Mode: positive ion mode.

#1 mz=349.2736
81.0699:976[C6H9+] 85.0647:369[C5H9O+] 93.0697:637[C7H9+] 95.0490:450 95.0854:999[C7H11+] 105.0700:654[C8H9+] 107.0854:847[C8H11+] 109.0647:568 109.1010:937[C8H13+] 119.0852:990[C9H11+] 121.1009:627[C9H13+] 123.0802:468 123.1166:403[C9H15+] 125.0959:337[C8H13O+] 131.0852:676[C10H11+] 133.1009:610 135.0800:435[C9H11O+] 137.0959:366[C9H13O+] 145.1009:611[C11H13+] 147.1166:596[C11H15+] 149.0956:459[C10H13O+] 157.1007:495[C12H13+] 159.1167:798[C12H15+] 161.1324:395[C12H17+] 163.1115:344[C11H15O+] 171.1161:433[C13H15+] 173.1323:601[C13H17+] 185.1321:605[C14H17+] 187.1481:336[C14H19+] 197.1320:451 273.1850:429 313.2155:529 313.2524:367[C22H33O+] 317.2112:429 331.2244:398 331.2629:487[C22H35O2+]
ID: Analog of Dihydrotestosterone (CC12CCC3C(CCC4CC(=O)CCC43C)C1CCC2O); mass difference +58.0419, +C3H6O. Likely C22H36O3, observed as [M+H]+. The formula is firmer than the structure. Retention time: 10.1 min.

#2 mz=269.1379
81.0699:482[C6H9+] 83.0491:999[C5H7O+] 83.0856:152[C6H11+] 85.0284:199[C4H5O2+] 85.0648:281[C5H9O+] 91.0540:146[C7H7+] 93.0699:271[C7H9+] 95.0491:142[C6H7O+] 95.0855:538[C7H11+] 97.1009:146[C7H13+] 105.0700:203[C8H9+] 107.0853:345[C8H11+] 109.1012:501[C8H13+] 111.0803:168[C7H11O+] 119.0855:256[C9H11+] 121.1009:327[C9H13+] 123.0801:172[C8H11O+] 123.1168:324[C9H15+] 133.1008:464 135.1166:148[C10H15+] 137.0959:154[C9H13O+] 141.0909:151[C8H13O2+] 145.1009:208[C11H13+] 147.1168:157[C11H15+] 149.1320:303[C11H17+] 157.1012:215[C12H13+] 159.1164:181[C12H15+] 173.1319:144[C13H17+] 209.1155:342 209.1330:160 215.1794:217 223.1478:143 228.2680:538 233.1891:204 251.1424:138 251.2007:657
ID: Ion formula C14H21O5+; adduct and structure open. (p = 0.97). Retention time: 10.1 min.

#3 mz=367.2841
81.0699:265[C6H9+] 93.0697:230[C7H9+] 95.0854:392[C7H11+] 97.1010:202 99.1167:312 105.0697:449[C8H9+] 107.0853:246[C8H11+] 109.1010:511[C8H13+] 119.0853:433[C9H11+] 121.1009:235[C9H13+] 127.1115:141 131.0853:341[C10H11+] 133.1009:209 145.1009:353[C11H13+] 147.1165:137[C11H15+] 157.1010:185[C12H13+] 159.1166:412[C12H15+] 161.1323:651[C12H17+] 163.1477:131[C12H19+] 171.1164:229[C13H15+] 173.1322:578[C13H17+] 175.1477:172[C13H19+] 179.1427:205 183.1164:199[C14H15+] 185.1322:526[C14H17+] 187.1477:462[C14H19+] 197.1324:169[C15H17+] 203.1430:155 205.1583:177 263.2001:184[C17H27O2+] 275.1996:193 301.2516:641 313.2515:665[C22H33O+] 319.2622:143 331.2624:999[C22H35O2+] 349.2734:349[C22H37O3+]
ID: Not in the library, but it fragments like Prostaglandin D1 Alcohol (CCCCCC(O)C=CC1C(=O)CC(O)C1CCCCCCCO) offset by +26.0157 = +C2H2. Likely C22H38O4, observed as [M+H]+. The formula is firmer than the structure. Retention time: 10.1 min.
